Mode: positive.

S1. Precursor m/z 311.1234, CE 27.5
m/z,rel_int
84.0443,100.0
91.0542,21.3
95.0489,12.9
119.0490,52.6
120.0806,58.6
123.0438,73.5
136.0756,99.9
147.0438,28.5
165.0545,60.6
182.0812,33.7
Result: Tentative: Glutamyltyrosine (C14H18N2O6, [M+H]+), NC(CCC(O)=NC(Cc1ccc(O)cc1)C(=O)O)C(=O)O, or a close isomer. Belongs to Organic acids and derivatives / Carboxylic acids and derivatives.
Peak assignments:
- m/z 182.0812 C9H12NO3+
- m/z 165.0545 C9H9O3+
- m/z 147.0438 C9H7O2+
- m/z 136.0756 C8H10NO+
- m/z 123.0438 C7H7O2+
- m/z 119.0490 C8H7O+
- m/z 95.0489 C6H7O+
- m/z 91.0542 C7H7+
- m/z 84.0443 C4H6NO+

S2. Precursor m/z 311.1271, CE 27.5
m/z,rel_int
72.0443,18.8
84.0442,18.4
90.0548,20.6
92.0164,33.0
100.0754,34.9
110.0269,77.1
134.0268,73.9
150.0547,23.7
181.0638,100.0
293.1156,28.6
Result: C11H23N2O6S+; most likely C11H22N2O6S as [M+H]+. No structure assigned. Class: Carboxylic acids and derivatives. Confidence 0.95.
Peak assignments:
- m/z 293.1156 C11H21N2O5S+ loss of H2O
- m/z 181.0638 C5H13N2O3S+
- m/z 150.0547 C8H8NO2+
- m/z 134.0268 C4H8NO2S+
- m/z 110.0269 C2H8NO2S+
- m/z 100.0754 C5H10NO+
- m/z 92.0164 C2H6NOS+
- m/z 90.0548 C3H8NO2+
- m/z 84.0442 C4H6NO+
- m/z 72.0443 C3H6NO+
Structure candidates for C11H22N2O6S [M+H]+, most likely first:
- CC(C)(CO)C(O)C(=O)NCCC(=O)NCCS(=O)O (in silico) 0.20
- other 0.80

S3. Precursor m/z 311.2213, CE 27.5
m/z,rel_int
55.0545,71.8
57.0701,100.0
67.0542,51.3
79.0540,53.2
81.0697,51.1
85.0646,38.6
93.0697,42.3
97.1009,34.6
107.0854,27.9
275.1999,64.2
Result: Ion formula C18H31O4+; adduct and structure open. Confidence 1.00.
Peak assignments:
- m/z 275.1999 C18H27O2+ loss of 2 H2O
- m/z 107.0854 C8H11+
- m/z 97.1009 C7H13+
- m/z 93.0697 C7H9+
- m/z 85.0646 C5H9O+
- m/z 81.0697 C6H9+
- m/z 79.0540 C6H7+
- m/z 67.0542 C5H7+
- m/z 57.0701 C4H9+
- m/z 55.0545 C4H7+
Structure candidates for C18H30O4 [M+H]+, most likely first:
- Sterebin A, CC(=O)C=CC1C(C)(O)C(O)C(O)C2C(C)(C)CCCC21C 0.24
- other 0.76

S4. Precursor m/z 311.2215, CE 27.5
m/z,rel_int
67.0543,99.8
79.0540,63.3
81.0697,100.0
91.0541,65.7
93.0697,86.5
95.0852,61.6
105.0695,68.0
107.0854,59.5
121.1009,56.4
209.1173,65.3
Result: Ion formula C18H31O4+; adduct and structure open. Confidence 1.00.
Peak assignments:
- m/z 209.1173 C12H17O3+
- m/z 121.1009 C9H13+
- m/z 107.0854 C8H11+
- m/z 105.0695 C8H9+
- m/z 95.0852 C7H11+
- m/z 93.0697 C7H9+
- m/z 91.0541 C7H7+
- m/z 81.0697 C6H9+
- m/z 79.0540 C6H7+
- m/z 67.0543 C5H7+
Structure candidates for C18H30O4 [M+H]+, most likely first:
- Sterebin A, CC(=O)C=CC1C(C)(O)C(O)C(O)C2C(C)(C)CCCC21C 0.24
- other 0.76

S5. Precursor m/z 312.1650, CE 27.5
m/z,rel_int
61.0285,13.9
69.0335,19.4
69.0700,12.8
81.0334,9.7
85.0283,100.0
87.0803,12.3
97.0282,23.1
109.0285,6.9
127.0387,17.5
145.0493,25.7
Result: C12H26NO8+; most likely C12H22O8 as [M+NH4]+. No structure assigned. Confidence 0.97.
Peak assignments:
- m/z 145.0493 C6H9O4+
- m/z 127.0387 C6H7O3+
- m/z 109.0285 C6H5O2+
- m/z 97.0282 C5H5O2+
- m/z 87.0803 C5H11O+
- m/z 85.0283 C4H5O2+
- m/z 81.0334 C5H5O+
- m/z 69.0700 C5H9+
- m/z 69.0335 C4H5O+
- m/z 61.0285 C2H5O2+

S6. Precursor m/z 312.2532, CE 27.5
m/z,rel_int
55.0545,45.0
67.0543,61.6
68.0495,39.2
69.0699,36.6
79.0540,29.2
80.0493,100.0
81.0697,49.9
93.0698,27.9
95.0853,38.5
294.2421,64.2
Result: Ion formula C18H34NO3+; adduct and structure open. Confidence 0.99.
Peak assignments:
- m/z 294.2421 C18H32NO2+ loss of H2O
- m/z 95.0853 C7H11+
- m/z 93.0698 C7H9+
- m/z 81.0697 C6H9+
- m/z 80.0493 C5H6N+
- m/z 79.0540 C6H7+
- m/z 69.0699 C5H9+
- m/z 68.0495 C4H6N+
- m/z 67.0543 C5H7+
- m/z 55.0545 C4H7+

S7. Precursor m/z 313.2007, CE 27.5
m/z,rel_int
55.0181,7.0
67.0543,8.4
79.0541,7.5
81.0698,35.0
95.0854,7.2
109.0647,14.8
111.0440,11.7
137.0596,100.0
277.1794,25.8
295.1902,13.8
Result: C17H29O5+; most likely C17H28O5 as [M+H]+. No structure assigned. Confidence 0.92.
Peak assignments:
- m/z 295.1902 C17H27O4+ loss of H2O
- m/z 277.1794 C17H25O3+ loss of 2 H2O
- m/z 137.0596 C8H9O2+
- m/z 111.0440 C6H7O2+
- m/z 109.0647 C7H9O+
- m/z 95.0854 C7H11+
- m/z 81.0698 C6H9+
- m/z 79.0541 C6H7+
- m/z 67.0543 C5H7+
- m/z 55.0181 C3H3O+
Structure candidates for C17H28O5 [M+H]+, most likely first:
- 11-(2-hydroxy-3,4-dimethyl-5-oxofuran-2-yl)undecanoic acid, CC1=C(C)C(O)(CCCCCCCCCCC(=O)O)OC1=O 0.46
- other 0.54

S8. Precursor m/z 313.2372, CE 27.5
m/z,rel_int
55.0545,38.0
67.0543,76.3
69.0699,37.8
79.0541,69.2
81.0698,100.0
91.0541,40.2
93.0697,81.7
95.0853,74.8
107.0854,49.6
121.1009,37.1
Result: Ion formula C18H33O4+; adduct and structure open. Confidence 1.00.
Peak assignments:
- m/z 121.1009 C9H13+
- m/z 107.0854 C8H11+
- m/z 95.0853 C7H11+
- m/z 93.0697 C7H9+
- m/z 91.0541 C7H7+
- m/z 81.0698 C6H9+
- m/z 79.0541 C6H7+
- m/z 69.0699 C5H9+
- m/z 67.0543 C5H7+
- m/z 55.0545 C4H7+

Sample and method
Source given for the study: Triticum aestivum
Instrument: Q Exactive
Data set: Reference metabolome of Triticum aestivum, several tissues, redundant spectra removed
